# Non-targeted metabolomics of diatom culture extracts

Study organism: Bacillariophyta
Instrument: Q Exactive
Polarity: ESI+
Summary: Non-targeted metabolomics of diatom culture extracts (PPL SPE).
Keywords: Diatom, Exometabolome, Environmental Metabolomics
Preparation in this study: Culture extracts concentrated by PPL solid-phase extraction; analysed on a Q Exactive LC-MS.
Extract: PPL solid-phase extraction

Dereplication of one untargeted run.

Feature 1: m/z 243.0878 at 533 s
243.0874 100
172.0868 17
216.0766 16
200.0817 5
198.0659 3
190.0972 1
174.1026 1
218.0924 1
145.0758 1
Level 2: lumichrome | C12H10N4O2 | [M+H]+ | Cc1cc2nc3[nH]c(=O)[nH]c(=O)c3nc2cc1C Isomers are not excluded.
Peak assignments: m/z 172.0868 C10H10N3+ | m/z 198.0659 C11H8N3O+ | m/z 200.0817 C11H10N3O+ | m/z 216.0766 C11H10N3O2+ | m/z 243.0874 C12H11N4O2+ precursor

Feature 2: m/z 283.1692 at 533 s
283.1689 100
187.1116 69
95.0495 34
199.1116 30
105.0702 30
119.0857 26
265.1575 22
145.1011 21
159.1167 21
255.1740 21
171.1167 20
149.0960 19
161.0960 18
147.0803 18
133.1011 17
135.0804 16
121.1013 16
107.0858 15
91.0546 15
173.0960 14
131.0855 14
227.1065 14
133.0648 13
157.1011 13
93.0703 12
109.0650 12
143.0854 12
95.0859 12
Composition C19H23O2+; not identified further. (p = 1.00).
Peak assignments: m/z 91.0546 C7H7+ | m/z 93.0703 C7H9+ | m/z 95.0495 C6H7O+ | m/z 95.0859 C7H11+ | m/z 105.0702 C8H9+ | m/z 107.0858 C8H11+ | m/z 109.0650 C7H9O+ | m/z 119.0857 C9H11+ | m/z 131.0855 C10H11+ | m/z 133.0648 C9H9O+ | m/z 143.0854 C11H11+ | m/z 147.0803 C10H11O+ | m/z 157.1011 C12H13+ | m/z 159.1167 C12H15+ | m/z 161.0960 C11H13O+ | m/z 171.1167 C13H15+ | m/z 173.0960 C12H13O+ | m/z 187.1116 C13H15O+ | m/z 199.1116 C14H15O+ | m/z 227.1065 C15H15O2+ | m/z 255.1740 C18H23O+ | m/z 283.1689 C19H23O2+ precursor

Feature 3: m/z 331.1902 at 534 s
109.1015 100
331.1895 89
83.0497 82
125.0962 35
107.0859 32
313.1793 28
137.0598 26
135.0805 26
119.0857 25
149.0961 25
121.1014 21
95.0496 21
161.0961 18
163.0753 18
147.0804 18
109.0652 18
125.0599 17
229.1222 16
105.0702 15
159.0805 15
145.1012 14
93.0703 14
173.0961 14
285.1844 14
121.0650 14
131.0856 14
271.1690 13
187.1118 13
Composition C20H27O4+; not identified further. (p = 1.00).
Peak assignments: m/z 83.0497 C5H7O+ | m/z 93.0703 C7H9+ | m/z 95.0496 C6H7O+ | m/z 105.0702 C8H9+ | m/z 107.0859 C8H11+ | m/z 109.0652 C7H9O+ | m/z 109.1015 C8H13+ | m/z 119.0857 C9H11+ | m/z 121.0650 C8H9O+ | m/z 125.0599 C7H9O2+ | m/z 125.0962 C8H13O+ | m/z 131.0856 C10H11+ | m/z 137.0598 C8H9O2+ | m/z 147.0804 C10H11O+ | m/z 159.0805 C11H11O+ | m/z 161.0961 C11H13O+ | m/z 163.0753 C10H11O2+ | m/z 173.0961 C12H13O+ | m/z 187.1118 C13H15O+ | m/z 229.1222 C15H17O2+ | m/z 271.1690 C18H23O2+ | m/z 285.1844 C19H25O2+ | m/z 313.1793 C20H25O3+ | m/z 331.1895 C20H27O4+ precursor

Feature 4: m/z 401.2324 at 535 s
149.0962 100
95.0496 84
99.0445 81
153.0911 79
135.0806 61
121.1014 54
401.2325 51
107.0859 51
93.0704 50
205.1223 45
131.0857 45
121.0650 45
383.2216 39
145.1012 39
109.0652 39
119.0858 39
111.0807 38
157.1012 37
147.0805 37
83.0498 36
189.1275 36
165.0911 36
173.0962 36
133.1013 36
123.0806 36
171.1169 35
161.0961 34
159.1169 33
Composition C24H33O5+; not identified further. (p = 1.00).
Peak assignments: m/z 83.0498 C5H7O+ | m/z 93.0704 C7H9+ | m/z 95.0496 C6H7O+ | m/z 99.0445 C5H7O2+ | m/z 107.0859 C8H11+ | m/z 109.0652 C7H9O+ | m/z 111.0807 C7H11O+ | m/z 119.0858 C9H11+ | m/z 121.0650 C8H9O+ | m/z 131.0857 C10H11+ | m/z 147.0805 C10H11O+ | m/z 153.0911 C9H13O2+ | m/z 157.1012 C12H13+ | m/z 159.1169 C12H15+ | m/z 161.0961 C11H13O+ | m/z 165.0911 C10H13O2+ | m/z 171.1169 C13H15+ | m/z 173.0962 C12H13O+ | m/z 189.1275 C13H17O+ | m/z 205.1223 C13H17O2+ | m/z 383.2216 C24H31O4+ | m/z 401.2325 C24H33O5+ precursor

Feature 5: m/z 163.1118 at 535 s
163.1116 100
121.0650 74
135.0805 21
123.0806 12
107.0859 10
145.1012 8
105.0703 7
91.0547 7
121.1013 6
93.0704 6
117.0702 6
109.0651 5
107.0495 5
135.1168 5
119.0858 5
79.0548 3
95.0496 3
Composition C11H15O+; not identified further. (p = 1.00).
Peak assignments: m/z 79.0548 C6H7+ | m/z 91.0547 C7H7+ | m/z 93.0704 C7H9+ | m/z 105.0703 C8H9+ | m/z 107.0495 C7H7O+ | m/z 107.0859 C8H11+ | m/z 109.0651 C7H9O+ | m/z 117.0702 C9H9+ | m/z 119.0858 C9H11+ | m/z 121.0650 C8H9O+ | m/z 135.1168 C10H15+ | m/z 163.1116 C11H15O+ precursor

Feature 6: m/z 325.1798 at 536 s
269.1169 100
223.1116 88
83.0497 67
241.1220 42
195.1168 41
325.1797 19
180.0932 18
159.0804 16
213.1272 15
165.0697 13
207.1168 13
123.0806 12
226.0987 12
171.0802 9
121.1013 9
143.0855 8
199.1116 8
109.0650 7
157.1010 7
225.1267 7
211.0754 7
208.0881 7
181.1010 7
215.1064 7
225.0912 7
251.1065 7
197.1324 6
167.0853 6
Composition C21H25O3+; not identified further. (p = 0.99).
Peak assignments: m/z 83.0497 C5H7O+ | m/z 109.0650 C7H9O+ | m/z 143.0855 C11H11+ | m/z 157.1010 C12H13+ | m/z 159.0804 C11H11O+ | m/z 165.0697 C13H9+ | m/z 167.0853 C13H11+ | m/z 171.0802 C12H11O+ | m/z 180.0932 C14H12+• | m/z 181.1010 C14H13+ | m/z 195.1168 C15H15+ | m/z 197.1324 C15H17+ | m/z 199.1116 C14H15O+ | m/z 207.1168 C16H15+ | m/z 211.0754 C14H11O2+ | m/z 213.1272 C15H17O+ | m/z 215.1064 C14H15O2+ | m/z 223.1116 C16H15O+ | m/z 225.0912 C15H13O2+ | m/z 225.1267 C16H17O+ | m/z 226.0987 C15H14O2+• | m/z 241.1220 C16H17O2+ | m/z 251.1065 C17H15O2+ | m/z 269.1169 C17H17O3+ | m/z 325.1797 C21H25O3+ precursor

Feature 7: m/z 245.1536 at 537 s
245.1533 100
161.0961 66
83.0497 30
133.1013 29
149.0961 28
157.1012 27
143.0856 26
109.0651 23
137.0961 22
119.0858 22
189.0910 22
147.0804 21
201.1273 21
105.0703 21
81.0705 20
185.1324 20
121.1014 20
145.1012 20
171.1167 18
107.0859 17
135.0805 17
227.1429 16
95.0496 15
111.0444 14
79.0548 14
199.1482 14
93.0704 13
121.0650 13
Composition C16H21O2+; not identified further. (p = 1.00).
Peak assignments: m/z 79.0548 C6H7+ | m/z 81.0705 C6H9+ | m/z 83.0497 C5H7O+ | m/z 93.0704 C7H9+ | m/z 95.0496 C6H7O+ | m/z 105.0703 C8H9+ | m/z 107.0859 C8H11+ | m/z 109.0651 C7H9O+ | m/z 111.0444 C6H7O2+ | m/z 119.0858 C9H11+ | m/z 121.0650 C8H9O+ | m/z 137.0961 C9H13O+ | m/z 143.0856 C11H11+ | m/z 147.0804 C10H11O+ | m/z 157.1012 C12H13+ | m/z 161.0961 C11H13O+ | m/z 171.1167 C13H15+ | m/z 185.1324 C14H17+ | m/z 189.0910 C12H13O2+ | m/z 199.1482 C15H19+ | m/z 201.1273 C14H17O+ | m/z 227.1429 C16H19O+ | m/z 245.1533 C16H21O2+ precursor

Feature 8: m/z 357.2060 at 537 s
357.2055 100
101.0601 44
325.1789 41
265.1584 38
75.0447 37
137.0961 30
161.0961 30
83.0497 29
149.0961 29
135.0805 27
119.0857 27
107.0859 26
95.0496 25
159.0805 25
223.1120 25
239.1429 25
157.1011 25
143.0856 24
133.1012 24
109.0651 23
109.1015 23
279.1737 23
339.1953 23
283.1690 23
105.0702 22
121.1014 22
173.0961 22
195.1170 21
Composition C22H29O4+; not identified further. (p = 1.00).
Peak assignments: m/z 75.0447 C3H7O2+ | m/z 83.0497 C5H7O+ | m/z 95.0496 C6H7O+ | m/z 101.0601 C5H9O2+ | m/z 105.0702 C8H9+ | m/z 107.0859 C8H11+ | m/z 109.0651 C7H9O+ | m/z 109.1015 C8H13+ | m/z 119.0857 C9H11+ | m/z 137.0961 C9H13O+ | m/z 143.0856 C11H11+ | m/z 157.1011 C12H13+ | m/z 159.0805 C11H11O+ | m/z 161.0961 C11H13O+ | m/z 173.0961 C12H13O+ | m/z 195.1170 C15H15+ | m/z 223.1120 C16H15O+ | m/z 239.1429 C17H19O+ | m/z 265.1584 C19H21O+ | m/z 279.1737 C20H23O+ | m/z 283.1690 C19H23O2+ | m/z 339.1953 C22H27O3+ | m/z 357.2055 C22H29O4+ precursor

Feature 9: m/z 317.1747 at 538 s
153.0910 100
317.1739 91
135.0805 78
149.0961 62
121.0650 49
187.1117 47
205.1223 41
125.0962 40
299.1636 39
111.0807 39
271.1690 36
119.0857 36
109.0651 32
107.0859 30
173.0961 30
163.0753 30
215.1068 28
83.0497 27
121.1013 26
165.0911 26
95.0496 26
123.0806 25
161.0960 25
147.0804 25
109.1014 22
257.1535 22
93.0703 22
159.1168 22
Composition C19H25O4+; not identified further. (p = 1.00).
Peak assignments: m/z 83.0497 C5H7O+ | m/z 93.0703 C7H9+ | m/z 95.0496 C6H7O+ | m/z 107.0859 C8H11+ | m/z 109.0651 C7H9O+ | m/z 109.1014 C8H13+ | m/z 111.0807 C7H11O+ | m/z 119.0857 C9H11+ | m/z 121.0650 C8H9O+ | m/z 125.0962 C8H13O+ | m/z 147.0804 C10H11O+ | m/z 153.0910 C9H13O2+ | m/z 159.1168 C12H15+ | m/z 161.0960 C11H13O+ | m/z 163.0753 C10H11O2+ | m/z 165.0911 C10H13O2+ | m/z 173.0961 C12H13O+ | m/z 187.1117 C13H15O+ | m/z 205.1223 C13H17O2+ | m/z 215.1068 C14H15O2+ | m/z 257.1535 C17H21O2+ | m/z 271.1690 C18H23O2+ | m/z 299.1636 C19H23O3+ | m/z 317.1739 C19H25O4+ precursor

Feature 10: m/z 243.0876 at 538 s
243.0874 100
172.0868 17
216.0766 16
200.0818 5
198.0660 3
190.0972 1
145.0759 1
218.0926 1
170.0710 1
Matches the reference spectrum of lumichrome. Formula C12H10N4O2, ion [M+H]+, structure c12cc(C)c(C)cc1nc1c(=O)[nH]c(=O)[nH]c1n2.
Peak assignments: m/z 172.0868 C10H10N3+ | m/z 198.0660 C11H8N3O+ | m/z 200.0818 C11H10N3O+ | m/z 216.0766 C11H10N3O2+ | m/z 243.0874 C12H11N4O2+ precursor

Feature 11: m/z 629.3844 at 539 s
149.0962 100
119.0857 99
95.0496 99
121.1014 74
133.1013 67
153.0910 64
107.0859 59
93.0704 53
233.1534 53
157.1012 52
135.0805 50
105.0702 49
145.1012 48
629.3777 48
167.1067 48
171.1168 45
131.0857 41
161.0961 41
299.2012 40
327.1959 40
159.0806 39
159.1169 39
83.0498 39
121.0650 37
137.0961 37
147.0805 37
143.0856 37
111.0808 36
Ion C40H53O6+, likely [M+H]+ of C40H52O6; structure open. (p = 0.92).
Peak assignments: m/z 83.0498 C5H7O+ | m/z 93.0704 C7H9+ | m/z 95.0496 C6H7O+ | m/z 105.0702 C8H9+ | m/z 107.0859 C8H11+ | m/z 111.0808 C7H11O+ | m/z 119.0857 C9H11+ | m/z 121.0650 C8H9O+ | m/z 131.0857 C10H11+ | m/z 137.0961 C9H13O+ | m/z 143.0856 C11H11+ | m/z 147.0805 C10H11O+ | m/z 153.0910 C9H13O2+ | m/z 157.1012 C12H13+ | m/z 159.0806 C11H11O+ | m/z 159.1169 C12H15+ | m/z 161.0961 C11H13O+ | m/z 167.1067 C10H15O2+ | m/z 171.1168 C13H15+ | m/z 233.1534 C15H21O2+ | m/z 299.2012 C20H27O2+ | m/z 327.1959 C21H27O3+ | m/z 629.3777 C40H53O6+ precursor

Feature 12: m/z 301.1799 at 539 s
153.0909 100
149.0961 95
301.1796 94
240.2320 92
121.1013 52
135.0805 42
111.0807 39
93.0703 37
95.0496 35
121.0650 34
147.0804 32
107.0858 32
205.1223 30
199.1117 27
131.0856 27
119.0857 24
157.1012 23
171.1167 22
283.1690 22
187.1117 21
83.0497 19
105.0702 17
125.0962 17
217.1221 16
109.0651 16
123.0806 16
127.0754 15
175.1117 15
Composition C19H25O3+; not identified further. Possibly formed in the source. (p = 1.00).
Peak assignments: m/z 83.0497 C5H7O+ | m/z 93.0703 C7H9+ | m/z 95.0496 C6H7O+ | m/z 105.0702 C8H9+ | m/z 107.0858 C8H11+ | m/z 109.0651 C7H9O+ | m/z 111.0807 C7H11O+ | m/z 119.0857 C9H11+ | m/z 121.0650 C8H9O+ | m/z 125.0962 C8H13O+ | m/z 127.0754 C7H11O2+ | m/z 131.0856 C10H11+ | m/z 147.0804 C10H11O+ | m/z 153.0909 C9H13O2+ | m/z 157.1012 C12H13+ | m/z 171.1167 C13H15+ | m/z 175.1117 C12H15O+ | m/z 187.1117 C13H15O+ | m/z 199.1117 C14H15O+ | m/z 205.1223 C13H17O2+ | m/z 217.1221 C14H17O2+ | m/z 283.1690 C19H23O2+ | m/z 301.1796 C19H25O3+ precursor

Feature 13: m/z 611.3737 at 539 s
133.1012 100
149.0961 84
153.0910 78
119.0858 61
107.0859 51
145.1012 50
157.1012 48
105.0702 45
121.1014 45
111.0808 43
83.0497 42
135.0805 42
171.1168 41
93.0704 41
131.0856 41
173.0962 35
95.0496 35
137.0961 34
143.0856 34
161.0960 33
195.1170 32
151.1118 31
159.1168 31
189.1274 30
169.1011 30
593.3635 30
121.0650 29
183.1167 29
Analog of Astaxanthin (CC(C=CC=C(C)C=CC1C(C)C(=O)C(=O)CC1(C)C)=CC=CC=C(C)C=CC=C(C)C=CC1C(C)C(=O)C(=O)CC1(C)C); mass difference +13.9793, +O -H2. That gives C40H50O5 ([M+H]+). Treat the relationship as a lead only.
Peak assignments: m/z 83.0497 C5H7O+ | m/z 93.0704 C7H9+ | m/z 95.0496 C6H7O+ | m/z 105.0702 C8H9+ | m/z 107.0859 C8H11+ | m/z 111.0808 C7H11O+ | m/z 119.0858 C9H11+ | m/z 121.0650 C8H9O+ | m/z 131.0856 C10H11+ | m/z 137.0961 C9H13O+ | m/z 143.0856 C11H11+ | m/z 157.1012 C12H13+ | m/z 159.1168 C12H15+ | m/z 161.0960 C11H13O+ | m/z 169.1011 C13H13+ | m/z 171.1168 C13H15+ | m/z 173.0962 C12H13O+ | m/z 183.1167 C14H15+ | m/z 189.1274 C13H17O+ | m/z 195.1170 C15H15+

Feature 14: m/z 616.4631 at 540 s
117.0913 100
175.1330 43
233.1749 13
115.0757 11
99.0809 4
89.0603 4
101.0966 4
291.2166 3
[M+NH4]+ of C30H62O11: PPG (10), CC(O)COC(C)COC(C)COC(C)COC(C)COC(C)COC(C)COC(C)COC(C)COC(C)CO, or an isomer much like it. Class: Organooxygen compounds. (p = 0.94).
Peak assignments: m/z 89.0603 C4H9O2+ | m/z 99.0809 C6H11O+ | m/z 115.0757 C6H11O2+ | m/z 117.0913 C6H13O2+ | m/z 175.1330 C9H19O3+ | m/z 233.1749 C12H25O4+
Possible structures for C30H62O11 [M+NH4]+ (probability): PPG (10), CC(O)COC(C)COC(C)COC(C)COC(C)COC(C)COC(C)COC(C)COC(C)COC(C)CO: 48% | CC(O)COC(C)COC(C)COC(C)COC(C)COCC(C)OCC(C)OCC(C)OCC(C)OCC(C)O: 10% | not listed: 42%

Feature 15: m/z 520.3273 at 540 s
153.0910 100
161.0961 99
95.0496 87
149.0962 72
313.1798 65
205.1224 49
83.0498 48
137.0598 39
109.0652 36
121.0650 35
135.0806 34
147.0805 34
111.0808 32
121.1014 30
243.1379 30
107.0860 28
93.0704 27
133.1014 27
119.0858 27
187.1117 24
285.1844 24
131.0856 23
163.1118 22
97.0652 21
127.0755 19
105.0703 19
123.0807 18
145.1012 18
Ion C29H46NO7+, likely [M+NH4]+ of C29H42O7; structure open. (p = 0.94).
Peak assignments: m/z 83.0498 C5H7O+ | m/z 93.0704 C7H9+ | m/z 95.0496 C6H7O+ | m/z 97.0652 C6H9O+ | m/z 105.0703 C8H9+ | m/z 107.0860 C8H11+ | m/z 109.0652 C7H9O+ | m/z 111.0808 C7H11O+ | m/z 119.0858 C9H11+ | m/z 121.0650 C8H9O+ | m/z 127.0755 C7H11O2+ | m/z 131.0856 C10H11+ | m/z 137.0598 C8H9O2+ | m/z 147.0805 C10H11O+ | m/z 153.0910 C9H13O2+ | m/z 161.0961 C11H13O+ | m/z 163.1118 C11H15O+ | m/z 187.1117 C13H15O+ | m/z 205.1224 C13H17O2+ | m/z 243.1379 C16H19O2+ | m/z 285.1844 C19H25O2+ | m/z 313.1798 C20H25O3+
Possible structures for C29H42O7 [M+NH4]+ (probability): 3beta-Methoxy-2,3-dihydrowithaferin A, COC1CC(=O)C2(C)C3CCC4(C)C(C(C)C5CC(C)=C(CO)C(=O)O5)CCC4C3CC3OC32C1O: 10% | Spirofungin A, CC(C=CC(O)C(C)C=CC(=O)O)=CCC1OC2(CCC(C)C(C=CC(C)=CC(=O)O)O2)CCC1C: 6% | not listed: 84%

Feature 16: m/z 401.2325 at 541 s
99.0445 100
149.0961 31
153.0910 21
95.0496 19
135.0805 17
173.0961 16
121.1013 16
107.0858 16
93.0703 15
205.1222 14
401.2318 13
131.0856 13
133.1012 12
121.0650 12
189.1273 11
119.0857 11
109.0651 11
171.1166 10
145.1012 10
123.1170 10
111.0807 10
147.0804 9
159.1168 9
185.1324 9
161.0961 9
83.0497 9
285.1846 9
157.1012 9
Composition C24H33O5+; not identified further. (p = 1.00).
Peak assignments: m/z 83.0497 C5H7O+ | m/z 93.0703 C7H9+ | m/z 95.0496 C6H7O+ | m/z 99.0445 C5H7O2+ | m/z 107.0858 C8H11+ | m/z 109.0651 C7H9O+ | m/z 111.0807 C7H11O+ | m/z 119.0857 C9H11+ | m/z 121.0650 C8H9O+ | m/z 123.1170 C9H15+ | m/z 131.0856 C10H11+ | m/z 147.0804 C10H11O+ | m/z 153.0910 C9H13O2+ | m/z 157.1012 C12H13+ | m/z 159.1168 C12H15+ | m/z 161.0961 C11H13O+ | m/z 171.1166 C13H15+ | m/z 173.0961 C12H13O+ | m/z 185.1324 C14H17+ | m/z 189.1273 C13H17O+ | m/z 205.1222 C13H17O2+ | m/z 285.1846 C19H25O2+ | m/z 401.2318 C24H33O5+ precursor

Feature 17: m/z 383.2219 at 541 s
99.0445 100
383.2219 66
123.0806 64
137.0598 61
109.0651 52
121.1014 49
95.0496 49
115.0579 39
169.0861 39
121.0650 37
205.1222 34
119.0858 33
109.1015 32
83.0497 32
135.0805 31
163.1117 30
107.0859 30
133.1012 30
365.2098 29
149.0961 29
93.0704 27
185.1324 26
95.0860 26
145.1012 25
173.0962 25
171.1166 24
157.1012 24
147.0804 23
Composition C24H31O4+; not identified further. (p = 0.99).
Peak assignments: m/z 83.0497 C5H7O+ | m/z 93.0704 C7H9+ | m/z 95.0496 C6H7O+ | m/z 95.0860 C7H11+ | m/z 99.0445 C5H7O2+ | m/z 107.0859 C8H11+ | m/z 109.0651 C7H9O+ | m/z 109.1015 C8H13+ | m/z 119.0858 C9H11+ | m/z 121.0650 C8H9O+ | m/z 137.0598 C8H9O2+ | m/z 147.0804 C10H11O+ | m/z 157.1012 C12H13+ | m/z 163.1117 C11H15O+ | m/z 169.0861 C9H13O3+ | m/z 171.1166 C13H15+ | m/z 173.0962 C12H13O+ | m/z 185.1324 C14H17+ | m/z 205.1222 C13H17O2+ | m/z 383.2219 C24H31O4+ precursor

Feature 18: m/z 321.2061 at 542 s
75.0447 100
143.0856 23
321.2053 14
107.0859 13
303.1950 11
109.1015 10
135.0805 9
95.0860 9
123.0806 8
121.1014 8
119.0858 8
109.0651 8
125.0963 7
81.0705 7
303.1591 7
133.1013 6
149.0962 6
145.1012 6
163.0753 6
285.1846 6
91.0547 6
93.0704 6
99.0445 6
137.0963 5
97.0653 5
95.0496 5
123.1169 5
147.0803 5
Composition C19H29O4+; not identified further. (p = 1.00).
Peak assignments: m/z 75.0447 C3H7O2+ | m/z 81.0705 C6H9+ | m/z 91.0547 C7H7+ | m/z 93.0704 C7H9+ | m/z 95.0496 C6H7O+ | m/z 95.0860 C7H11+ | m/z 97.0653 C6H9O+ | m/z 99.0445 C5H7O2+ | m/z 107.0859 C8H11+ | m/z 109.0651 C7H9O+ | m/z 109.1015 C8H13+ | m/z 119.0858 C9H11+ | m/z 123.1169 C9H15+ | m/z 125.0963 C8H13O+ | m/z 137.0963 C9H13O+ | m/z 143.0856 C11H11+ | m/z 147.0803 C10H11O+ | m/z 163.0753 C10H11O2+ | m/z 285.1846 C19H25O2+ | m/z 303.1950 C19H27O3+ | m/z 321.2053 C19H29O4+ precursor

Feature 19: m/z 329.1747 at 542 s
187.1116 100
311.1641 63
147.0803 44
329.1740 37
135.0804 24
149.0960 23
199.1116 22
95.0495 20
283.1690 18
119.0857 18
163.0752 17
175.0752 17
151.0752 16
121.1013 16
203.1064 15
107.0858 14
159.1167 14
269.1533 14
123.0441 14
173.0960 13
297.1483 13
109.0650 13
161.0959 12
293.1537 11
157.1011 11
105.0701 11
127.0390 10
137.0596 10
Composition C20H25O4+; not identified further. (p = 1.00).
Peak assignments: m/z 95.0495 C6H7O+ | m/z 105.0701 C8H9+ | m/z 107.0858 C8H11+ | m/z 109.0650 C7H9O+ | m/z 119.0857 C9H11+ | m/z 123.0441 C7H7O2+ | m/z 127.0390 C6H7O3+ | m/z 137.0596 C8H9O2+ | m/z 147.0803 C10H11O+ | m/z 151.0752 C9H11O2+ | m/z 157.1011 C12H13+ | m/z 159.1167 C12H15+ | m/z 161.0959 C11H13O+ | m/z 163.0752 C10H11O2+ | m/z 173.0960 C12H13O+ | m/z 175.0752 C11H11O2+ | m/z 187.1116 C13H15O+ | m/z 199.1116 C14H15O+ | m/z 203.1064 C13H15O2+ | m/z 269.1533 C18H21O2+ | m/z 283.1690 C19H23O2+ | m/z 293.1537 C20H21O2+ | m/z 297.1483 C19H21O3+ | m/z 311.1641 C20H23O3+ | m/z 329.1740 C20H25O4+ precursor

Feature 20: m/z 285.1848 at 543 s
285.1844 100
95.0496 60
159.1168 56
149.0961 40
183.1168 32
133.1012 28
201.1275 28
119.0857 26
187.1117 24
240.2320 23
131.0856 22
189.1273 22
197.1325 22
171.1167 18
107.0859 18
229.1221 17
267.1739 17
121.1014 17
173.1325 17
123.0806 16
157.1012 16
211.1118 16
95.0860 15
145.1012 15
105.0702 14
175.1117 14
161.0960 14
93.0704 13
Composition C19H25O2+; not identified further. (p = 1.00).
Peak assignments: m/z 93.0704 C7H9+ | m/z 95.0496 C6H7O+ | m/z 95.0860 C7H11+ | m/z 105.0702 C8H9+ | m/z 107.0859 C8H11+ | m/z 119.0857 C9H11+ | m/z 131.0856 C10H11+ | m/z 157.1012 C12H13+ | m/z 159.1168 C12H15+ | m/z 161.0960 C11H13O+ | m/z 171.1167 C13H15+ | m/z 173.1325 C13H17+ | m/z 175.1117 C12H15O+ | m/z 183.1168 C14H15+ | m/z 187.1117 C13H15O+ | m/z 189.1273 C13H17O+ | m/z 197.1325 C15H17+ | m/z 201.1275 C14H17O+ | m/z 211.1118 C15H15O+ | m/z 229.1221 C15H17O2+ | m/z 267.1739 C19H23O+ | m/z 285.1844 C19H25O2+ precursor

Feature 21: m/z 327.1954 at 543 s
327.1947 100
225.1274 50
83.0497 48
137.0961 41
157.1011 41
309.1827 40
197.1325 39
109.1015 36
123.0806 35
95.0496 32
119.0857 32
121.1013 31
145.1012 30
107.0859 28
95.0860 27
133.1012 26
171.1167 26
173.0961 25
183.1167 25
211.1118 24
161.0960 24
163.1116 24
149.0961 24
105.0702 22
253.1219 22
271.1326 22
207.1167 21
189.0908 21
Composition C21H27O3+; not identified further. (p = 1.00).
Peak assignments: m/z 83.0497 C5H7O+ | m/z 95.0496 C6H7O+ | m/z 95.0860 C7H11+ | m/z 105.0702 C8H9+ | m/z 107.0859 C8H11+ | m/z 109.1015 C8H13+ | m/z 119.0857 C9H11+ | m/z 137.0961 C9H13O+ | m/z 157.1011 C12H13+ | m/z 161.0960 C11H13O+ | m/z 163.1116 C11H15O+ | m/z 171.1167 C13H15+ | m/z 173.0961 C12H13O+ | m/z 183.1167 C14H15+ | m/z 189.0908 C12H13O2+ | m/z 197.1325 C15H17+ | m/z 207.1167 C16H15+ | m/z 211.1118 C15H15O+ | m/z 225.1274 C16H17O+ | m/z 253.1219 C17H17O2+ | m/z 271.1326 C17H19O3+ | m/z 327.1947 C21H27O3+ precursor

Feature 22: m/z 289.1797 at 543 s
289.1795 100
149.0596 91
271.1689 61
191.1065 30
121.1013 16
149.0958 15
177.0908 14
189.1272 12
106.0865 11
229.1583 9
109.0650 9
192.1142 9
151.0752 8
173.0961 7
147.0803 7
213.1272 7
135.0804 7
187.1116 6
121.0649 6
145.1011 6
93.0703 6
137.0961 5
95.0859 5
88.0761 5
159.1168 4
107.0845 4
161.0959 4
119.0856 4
Composition C18H25O3+; not identified further. (p = 1.00).
Peak assignments: m/z 93.0703 C7H9+ | m/z 95.0859 C7H11+ | m/z 109.0650 C7H9O+ | m/z 119.0856 C9H11+ | m/z 121.0649 C8H9O+ | m/z 137.0961 C9H13O+ | m/z 147.0803 C10H11O+ | m/z 149.0596 C9H9O2+ | m/z 151.0752 C9H11O2+ | m/z 159.1168 C12H15+ | m/z 161.0959 C11H13O+ | m/z 173.0961 C12H13O+ | m/z 177.0908 C11H13O2+ | m/z 187.1116 C13H15O+ | m/z 189.1272 C13H17O+ | m/z 191.1065 C12H15O2+ | m/z 213.1272 C15H17O+ | m/z 229.1583 C16H21O+ | m/z 271.1689 C18H23O2+ | m/z 289.1795 C18H25O3+ precursor
